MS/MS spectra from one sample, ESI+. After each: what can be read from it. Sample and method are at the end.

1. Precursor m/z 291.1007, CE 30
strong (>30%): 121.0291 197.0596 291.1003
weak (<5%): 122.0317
No confident match or formula. It comes off at 14.5 min.

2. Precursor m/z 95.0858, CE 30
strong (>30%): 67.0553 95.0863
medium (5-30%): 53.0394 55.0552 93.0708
Ion formula C7H11+; adduct and structure open. Confidence 1.00. It comes off at 14.5 min.
Peak formulas, by exact mass: 95.0863: C7H11+ (precursor); 67.0553: C5H7+ (C2H4 lost); 55.0552: C4H7+ (C3H4 lost); 53.0394: C4H5+ (C3H6 lost)

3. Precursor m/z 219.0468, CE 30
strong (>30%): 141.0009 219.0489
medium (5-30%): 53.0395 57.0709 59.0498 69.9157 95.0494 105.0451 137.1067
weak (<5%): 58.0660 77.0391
[M+H]+ of C12H10O2S: Diphenylsulfone, O=S(=O)(c1ccccc1)c1ccccc1. Likely class: Benzene and substituted derivatives. Confidence 0.90. It comes off at 14.6 min.
Possible structures for C12H10O2S [M+H]+ (probability): 0.90 Diphenylsulfone, O=S(=O)(c1ccccc1)c1ccccc1; 0.10 none of these
Peak formulas, by exact mass: 219.0489: C12H11O2S+ (precursor); 141.0009: C6H5O2S+ (C6H6 lost); 95.0494: C6H7O+; 53.0395: C4H5+

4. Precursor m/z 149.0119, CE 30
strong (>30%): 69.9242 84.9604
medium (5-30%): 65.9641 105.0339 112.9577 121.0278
No annotation. It comes off at 14.6 min.

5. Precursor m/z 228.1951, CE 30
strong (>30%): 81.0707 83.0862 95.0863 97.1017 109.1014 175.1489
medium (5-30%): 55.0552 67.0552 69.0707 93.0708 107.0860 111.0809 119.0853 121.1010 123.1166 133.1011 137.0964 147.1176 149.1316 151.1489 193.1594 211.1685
Ion formula C13H26NO2+; adduct and structure open. Confidence 1.00. It comes off at 14.6 min.
Peak formulas, by exact mass: 193.1594: C13H21O+ (H2O + NH3 lost); 175.1489: C13H19+ (2 H2O + NH3 lost); 151.1489: C11H19+ (C2H7NO2 lost); 147.1176: C11H15+ (C2H11NO2 lost); 133.1011: C10H13+ (C3H13NO2 lost); 123.1166: C9H15+; 121.1010: C9H13+; 119.0853: C9H11+; 111.0809: C7H11O+; 109.1014: C8H13+; 107.0860: C8H11+; 97.1017: C7H13+; 95.0863: C7H11+; 93.0708: C7H9+; 83.0862: C6H11+; 81.0707: C6H9+; 69.0707: C5H9+; 67.0552: C5H7+; 55.0552: C4H7+

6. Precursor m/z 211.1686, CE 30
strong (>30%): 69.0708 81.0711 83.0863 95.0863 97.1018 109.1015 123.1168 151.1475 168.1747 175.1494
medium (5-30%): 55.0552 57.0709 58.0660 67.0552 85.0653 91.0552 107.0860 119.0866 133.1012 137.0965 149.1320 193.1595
Ion formula C13H23O2+; adduct and structure open. Confidence 0.98. It comes off at 14.6 min.
Peak formulas, by exact mass: 193.1595: C13H21O+ (H2O lost); 175.1494: C13H19+ (2 H2O lost); 149.1320: C11H17+ (C2H6O2 lost); 137.0965: C9H13O+ (C4H10O lost); 133.1012: C10H13+ (C3H10O2 lost); 123.1168: C9H15+ (C4H8O2 lost); 109.1015: C8H13+; 107.0860: C8H11+; 97.1018: C7H13+; 95.0863: C7H11+; 91.0552: C7H7+; 85.0653: C5H9O+; 83.0863: C6H11+; 81.0711: C6H9+; 69.0708: C5H9+; 67.0552: C5H7+; 57.0709: C4H9+; 55.0552: C4H7+

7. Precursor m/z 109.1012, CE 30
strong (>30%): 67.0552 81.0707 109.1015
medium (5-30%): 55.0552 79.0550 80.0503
Ion formula C8H13+; adduct and structure open. Confidence 1.00. It comes off at 14.6 min.
Peak formulas, by exact mass: 109.1015: C8H13+ (precursor); 81.0707: C6H9+ (C2H4 lost); 79.0550: C6H7+ (C2H6 lost); 67.0552: C5H7+ (C3H6 lost); 55.0552: C4H7+ (C4H6 lost)

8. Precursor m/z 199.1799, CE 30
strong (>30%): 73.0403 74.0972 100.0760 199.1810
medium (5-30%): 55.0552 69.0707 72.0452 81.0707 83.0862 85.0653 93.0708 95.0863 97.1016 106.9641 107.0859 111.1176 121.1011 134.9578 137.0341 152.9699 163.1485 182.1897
C11H23N2O+; most likely C11H22N2O as [M+H]+. No structure assigned. Confidence 0.90. It comes off at 14.7 min.
Possible structures for C11H22N2O [M+H]+ (probability): 0.10 3-cyclohexyl-1,1-diethylurea, CCN(CC)C(=O)NC1CCCCC1; 0.90 none of these
Peak formulas, by exact mass: 199.1810: C11H23N2O+ (precursor); 121.1011: C9H13+ (C2H10N2O lost); 111.1176: C8H15+ (C3H8N2O lost); 107.0859: C8H11+ (C3H12N2O lost); 100.0760: C5H10NO+ (C6H13N lost); 97.1016: C7H13+; 95.0863: C7H11+; 93.0708: C7H9+; 85.0653: C5H9O+; 83.0862: C6H11+; 81.0707: C6H9+; 74.0972: C4H12N+; 73.0403: C2H5N2O+; 72.0452: C3H6NO+; 69.0707: C5H9+; 55.0552: C4H7+

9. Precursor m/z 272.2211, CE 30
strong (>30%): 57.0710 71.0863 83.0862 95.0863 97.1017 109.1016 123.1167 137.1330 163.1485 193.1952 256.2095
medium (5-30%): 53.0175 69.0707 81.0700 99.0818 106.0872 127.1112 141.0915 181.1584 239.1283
Ion formula C15H30NO3+; adduct and structure open. Confidence 1.00. It comes off at 14.7 min.
Peak formulas, by exact mass: 193.1952: C14H25+ (CH5NO3 lost); 181.1584: C12H21O+ (C3H9NO2 lost); 163.1485: C12H19+; 141.0915: C8H13O2+; 137.1330: C10H17+; 127.1112: C8H15O+; 123.1167: C9H15+; 109.1016: C8H13+; 99.0818: C6H11O+; 97.1017: C7H13+; 95.0863: C7H11+; 83.0862: C6H11+; 81.0700: C6H9+; 71.0863: C5H11+; 69.0707: C5H9+; 57.0710: C4H9+

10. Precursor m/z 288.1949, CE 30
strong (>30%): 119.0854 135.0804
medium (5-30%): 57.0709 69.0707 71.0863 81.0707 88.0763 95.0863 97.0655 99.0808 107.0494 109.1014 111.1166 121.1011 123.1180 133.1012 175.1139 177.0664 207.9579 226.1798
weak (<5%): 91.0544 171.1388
C18H26NO2+; most likely C18H22O2 as [M+NH4]+. No structure assigned. Confidence 0.96. It comes off at 14.7 min.
Possible structures for C18H22O2 [M+NH4]+ (probability): 0.16 Dicumyl peroxide, CC(C)(OOC(C)(C)c1ccccc1)c1ccccc1; 0.84 none of these
Peak formulas, by exact mass: 171.1388: C10H19O2+; 135.0804: C9H11O+; 133.1012: C10H13+; 123.1180: C9H15+; 121.1011: C9H13+; 119.0854: C9H11+; 111.1166: C8H15+; 109.1014: C8H13+; 107.0494: C7H7O+; 99.0808: C6H11O+; 97.0655: C6H9O+; 95.0863: C7H11+; 91.0544: C7H7+; 81.0707: C6H9+; 71.0863: C5H11+; 69.0707: C5H9+; 57.0709: C4H9+

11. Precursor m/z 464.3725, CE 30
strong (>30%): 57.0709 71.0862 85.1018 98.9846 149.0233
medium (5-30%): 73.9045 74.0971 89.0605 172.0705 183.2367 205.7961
Ion formula C28H50NO4+; adduct and structure open. Confidence 1.00. It comes off at 14.7 min.
Peak formulas, by exact mass: 149.0233: C8H5O3+; 85.1018: C6H13+; 71.0862: C5H11+; 57.0709: C4H9+

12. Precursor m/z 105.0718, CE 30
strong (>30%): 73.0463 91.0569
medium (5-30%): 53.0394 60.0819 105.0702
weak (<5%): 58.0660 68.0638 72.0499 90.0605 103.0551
Unassigned. It comes off at 14.8 min.

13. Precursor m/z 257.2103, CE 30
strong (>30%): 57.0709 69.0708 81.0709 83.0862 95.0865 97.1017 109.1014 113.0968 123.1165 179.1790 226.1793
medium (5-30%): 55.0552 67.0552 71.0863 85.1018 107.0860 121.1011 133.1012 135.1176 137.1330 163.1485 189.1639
C15H29O3+; most likely C15H28O3 as [M+H]+. No structure assigned. Confidence 0.93. It comes off at 14.9 min.
Peak formulas, by exact mass: 189.1639: C14H21+ (CH8O3 lost); 163.1485: C12H19+ (C3H10O3 lost); 137.1330: C10H17+; 135.1176: C10H15+; 133.1012: C10H13+; 123.1165: C9H15+; 121.1011: C9H13+; 113.0968: C7H13O+; 109.1014: C8H13+; 107.0860: C8H11+; 97.1017: C7H13+; 95.0865: C7H11+; 85.1018: C6H13+; 83.0862: C6H11+; 81.0709: C6H9+; 71.0863: C5H11+; 69.0708: C5H9+; 67.0552: C5H7+; 57.0709: C4H9+; 55.0552: C4H7+

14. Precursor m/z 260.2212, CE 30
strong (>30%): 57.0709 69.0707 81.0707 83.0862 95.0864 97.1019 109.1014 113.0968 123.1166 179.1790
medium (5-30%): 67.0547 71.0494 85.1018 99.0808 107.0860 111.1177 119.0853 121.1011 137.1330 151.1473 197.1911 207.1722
C14H30NO3+; most likely C14H26O3 as [M+NH4]+. No structure assigned. Confidence 0.96. It comes off at 14.9 min.
Peak formulas, by exact mass: 197.1911: C13H25O+ (CH5NO2 lost); 137.1330: C10H17+; 123.1166: C9H15+; 121.1011: C9H13+; 119.0853: C9H11+; 113.0968: C7H13O+; 111.1177: C8H15+; 109.1014: C8H13+; 107.0860: C8H11+; 99.0808: C6H11O+; 97.1019: C7H13+; 95.0864: C7H11+; 85.1018: C6H13+; 83.0862: C6H11+; 81.0707: C6H9+; 71.0494: C4H7O+; 69.0707: C5H9+; 67.0547: C5H7+; 57.0709: C4H9+

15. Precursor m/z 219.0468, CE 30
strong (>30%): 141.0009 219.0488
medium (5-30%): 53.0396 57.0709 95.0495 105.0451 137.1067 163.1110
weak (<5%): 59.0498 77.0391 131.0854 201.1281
[M+H]+ of C12H10O2S: Diphenylsulfone, O=S(=O)(c1ccccc1)c1ccccc1. Likely class: Benzene and substituted derivatives. Confidence 0.91. It comes off at 14.9 min.
Possible structures for C12H10O2S [M+H]+ (probability): 0.91 Diphenylsulfone, O=S(=O)(c1ccccc1)c1ccccc1; 0.09 none of these
Peak formulas, by exact mass: 219.0488: C12H11O2S+ (precursor); 141.0009: C6H5O2S+ (C6H6 lost); 95.0495: C6H7O+; 77.0391: C6H5+ phenyl; 53.0396: C4H5+

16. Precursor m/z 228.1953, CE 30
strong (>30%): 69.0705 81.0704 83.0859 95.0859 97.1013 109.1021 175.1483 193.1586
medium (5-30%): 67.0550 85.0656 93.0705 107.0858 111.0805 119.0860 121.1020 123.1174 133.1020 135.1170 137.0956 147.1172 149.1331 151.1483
Ion formula C13H26NO2+; adduct and structure open. Likely class: Fatty Acyls. Confidence 1.00. It comes off at 15.0 min.
Peak formulas, by exact mass: 193.1586: C13H21O+ (H2O + NH3 lost); 175.1483: C13H19+ (2 H2O + NH3 lost); 151.1483: C11H19+ (C2H7NO2 lost); 149.1331: C11H17+ (C2H9NO2 lost); 147.1172: C11H15+ (C2H11NO2 lost); 135.1170: C10H15+ (C3H11NO2 lost); 133.1020: C10H13+ (C3H13NO2 lost); 123.1174: C9H15+; 121.1020: C9H13+; 119.0860: C9H11+; 111.0805: C7H11O+; 109.1021: C8H13+; 107.0858: C8H11+; 97.1013: C7H13+; 95.0859: C7H11+; 93.0705: C7H9+; 85.0656: C5H9O+; 83.0859: C6H11+; 81.0704: C6H9+; 69.0705: C5H9+; 67.0550: C5H7+

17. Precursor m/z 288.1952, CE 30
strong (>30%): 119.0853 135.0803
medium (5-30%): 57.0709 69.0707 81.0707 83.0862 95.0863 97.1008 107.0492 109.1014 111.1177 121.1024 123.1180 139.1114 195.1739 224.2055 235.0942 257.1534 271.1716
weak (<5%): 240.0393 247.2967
C18H26NO2+; most likely C18H22O2 as [M+NH4]+. No structure assigned. Confidence 0.96. It comes off at 15.0 min.
Possible structures for C18H22O2 [M+NH4]+ (probability): 0.16 Dicumyl peroxide, CC(C)(OOC(C)(C)c1ccccc1)c1ccccc1; 0.84 none of these
Peak formulas, by exact mass: 139.1114: C9H15O+; 135.0803: C9H11O+; 123.1180: C9H15+; 121.1024: C9H13+; 119.0853: C9H11+; 111.1177: C8H15+; 109.1014: C8H13+; 107.0492: C7H7O+; 97.1008: C7H13+; 95.0863: C7H11+; 83.0862: C6H11+; 81.0707: C6H9+; 69.0707: C5H9+; 57.0709: C4H9+

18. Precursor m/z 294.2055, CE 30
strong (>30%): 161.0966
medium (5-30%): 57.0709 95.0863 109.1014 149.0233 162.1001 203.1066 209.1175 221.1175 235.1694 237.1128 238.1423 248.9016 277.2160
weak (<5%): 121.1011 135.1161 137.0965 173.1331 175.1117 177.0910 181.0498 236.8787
C17H28NO3+; most likely C17H24O3 as [M+NH4]+. No structure assigned. Confidence 0.97. It comes off at 15.0 min.
Peak formulas, by exact mass: 235.1694: C15H23O2+ (C2H5NO lost); 221.1175: C13H17O3+ (C4H11N lost); 209.1175: C12H17O3+ (C5H11N lost); 177.0910: C11H13O2+; 175.1117: C12H15O+; 161.0966: C11H13O+; 149.0233: C8H5O3+; 137.0965: C9H13O+; 109.1014: C8H13+; 95.0863: C7H11+; 57.0709: C4H9+

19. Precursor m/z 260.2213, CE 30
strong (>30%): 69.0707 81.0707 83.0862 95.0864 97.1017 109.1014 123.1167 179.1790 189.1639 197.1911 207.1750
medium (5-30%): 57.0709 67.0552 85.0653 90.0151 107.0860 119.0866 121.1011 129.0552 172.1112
C14H30NO3+; most likely C14H26O3 as [M+NH4]+. No structure assigned. Confidence 0.96. It comes off at 15.1 min.
Peak formulas, by exact mass: 207.1750: C14H23O+ (2 H2O + NH3 lost); 197.1911: C13H25O+ (CH5NO2 lost); 189.1639: C14H21+ (H9NO3 lost); 129.0552: C6H9O3+; 123.1167: C9H15+; 121.1011: C9H13+; 119.0866: C9H11+; 109.1014: C8H13+; 107.0860: C8H11+; 97.1017: C7H13+; 95.0864: C7H11+; 85.0653: C5H9O+; 83.0862: C6H11+; 81.0707: C6H9+; 69.0707: C5H9+; 67.0552: C5H7+; 57.0709: C4H9+

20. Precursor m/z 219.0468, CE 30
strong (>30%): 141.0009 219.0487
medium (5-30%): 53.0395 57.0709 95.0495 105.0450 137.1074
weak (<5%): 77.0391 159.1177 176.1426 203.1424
[M+H]+ of C12H10O2S: Diphenylsulfone, O=S(=O)(c1ccccc1)c1ccccc1. Likely class: Benzene and substituted derivatives. Confidence 0.91. It comes off at 15.1 min.
Possible structures for C12H10O2S [M+H]+ (probability): 0.91 Diphenylsulfone, O=S(=O)(c1ccccc1)c1ccccc1; 0.09 none of these
Peak formulas, by exact mass: 219.0487: C12H11O2S+ (precursor); 141.0009: C6H5O2S+ (C6H6 lost); 95.0495: C6H7O+; 53.0395: C4H5+

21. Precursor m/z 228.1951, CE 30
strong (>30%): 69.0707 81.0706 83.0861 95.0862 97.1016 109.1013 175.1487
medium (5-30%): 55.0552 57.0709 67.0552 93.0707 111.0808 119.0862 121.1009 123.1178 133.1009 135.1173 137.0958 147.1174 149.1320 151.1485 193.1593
Ion formula C13H26NO2+; adduct and structure open. Likely class: Fatty Acyls. Confidence 1.00. It comes off at 15.1 min.
Peak formulas, by exact mass: 193.1593: C13H21O+ (H2O + NH3 lost); 175.1487: C13H19+ (2 H2O + NH3 lost); 151.1485: C11H19+ (C2H7NO2 lost); 147.1174: C11H15+ (C2H11NO2 lost); 135.1173: C10H15+ (C3H11NO2 lost); 133.1009: C10H13+ (C3H13NO2 lost); 123.1178: C9H15+; 121.1009: C9H13+; 119.0862: C9H11+; 111.0808: C7H11O+; 109.1013: C8H13+; 97.1016: C7H13+; 95.0862: C7H11+; 93.0707: C7H9+; 83.0861: C6H11+; 81.0706: C6H9+; 69.0707: C5H9+; 67.0552: C5H7+; 57.0709: C4H9+; 55.0552: C4H7+

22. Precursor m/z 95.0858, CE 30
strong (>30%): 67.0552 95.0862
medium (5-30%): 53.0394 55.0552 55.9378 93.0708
Ion formula C7H11+; adduct and structure open. Confidence 1.00. It comes off at 15.2 min.
Peak formulas, by exact mass: 95.0862: C7H11+ (precursor); 67.0552: C5H7+ (C2H4 lost); 55.0552: C4H7+ (C3H4 lost); 53.0394: C4H5+ (C3H6 lost)

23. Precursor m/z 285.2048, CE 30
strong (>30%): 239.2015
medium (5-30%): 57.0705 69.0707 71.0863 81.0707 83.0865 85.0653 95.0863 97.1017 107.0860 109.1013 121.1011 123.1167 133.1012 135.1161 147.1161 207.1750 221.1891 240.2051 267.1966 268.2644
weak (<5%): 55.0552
C16H29O4+; most likely C16H28O4 as [M+H]+. No structure assigned. Confidence 0.80. It comes off at 15.3 min.
Peak formulas, by exact mass: 267.1966: C16H27O3+ (H2O lost); 239.2015: C15H27O2+ (CH2O2 lost); 207.1750: C14H23O+ (C2H6O3 lost); 133.1012: C10H13+; 123.1167: C9H15+; 121.1011: C9H13+; 109.1013: C8H13+; 107.0860: C8H11+; 97.1017: C7H13+; 95.0863: C7H11+; 85.0653: C5H9O+; 83.0865: C6H11+; 81.0707: C6H9+; 71.0863: C5H11+; 69.0707: C5H9+; 57.0705: C4H9+; 55.0552: C4H7+

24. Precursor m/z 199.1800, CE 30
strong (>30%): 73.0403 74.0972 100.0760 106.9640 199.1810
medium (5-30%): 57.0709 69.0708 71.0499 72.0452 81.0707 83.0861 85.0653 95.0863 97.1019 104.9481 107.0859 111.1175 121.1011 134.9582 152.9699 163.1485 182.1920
C11H23N2O+; most likely C11H22N2O as [M+H]+. No structure assigned. Confidence 0.90. It comes off at 15.3 min.
Possible structures for C11H22N2O [M+H]+ (probability): 0.10 3-cyclohexyl-1,1-diethylurea, CCN(CC)C(=O)NC1CCCCC1; 0.90 none of these
Peak formulas, by exact mass: 199.1810: C11H23N2O+ (precursor); 121.1011: C9H13+ (C2H10N2O lost); 111.1175: C8H15+ (C3H8N2O lost); 107.0859: C8H11+ (C3H12N2O lost); 100.0760: C5H10NO+ (C6H13N lost); 97.1019: C7H13+; 95.0863: C7H11+; 85.0653: C5H9O+; 83.0861: C6H11+; 81.0707: C6H9+; 74.0972: C4H12N+; 73.0403: C2H5N2O+; 72.0452: C3H6NO+; 71.0499: C4H7O+; 69.0708: C5H9+; 57.0709: C4H9+

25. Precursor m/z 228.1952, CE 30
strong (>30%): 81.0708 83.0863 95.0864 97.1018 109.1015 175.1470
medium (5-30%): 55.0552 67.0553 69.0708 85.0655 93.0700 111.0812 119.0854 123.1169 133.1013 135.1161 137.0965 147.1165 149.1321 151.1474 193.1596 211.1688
Ion formula C13H26NO2+; adduct and structure open. Likely class: Fatty Acyls. Confidence 1.00. It comes off at 15.3 min.
Peak formulas, by exact mass: 193.1596: C13H21O+ (H2O + NH3 lost); 149.1321: C11H17+ (C2H9NO2 lost); 147.1165: C11H15+ (C2H11NO2 lost); 133.1013: C10H13+ (C3H13NO2 lost); 123.1169: C9H15+; 119.0854: C9H11+; 111.0812: C7H11O+; 109.1015: C8H13+; 97.1018: C7H13+; 95.0864: C7H11+; 93.0700: C7H9+; 85.0655: C5H9O+; 83.0863: C6H11+; 81.0708: C6H9+; 69.0708: C5H9+; 67.0553: C5H7+; 55.0552: C4H7+

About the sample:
Organism: Homo sapiens
MS platform: Agilent 6545 QTOF
Sample metadata: extract: 80% methanol; strain: MDA-MB-231; material: breast cancer cells; genotype: KDM2B knockdown (shKDM2B); chromatography: Reversed phase; Agilent InfityLab Poroshell 120 SB-C18 (100 x 2.1mm, 2.7um)
Dataset: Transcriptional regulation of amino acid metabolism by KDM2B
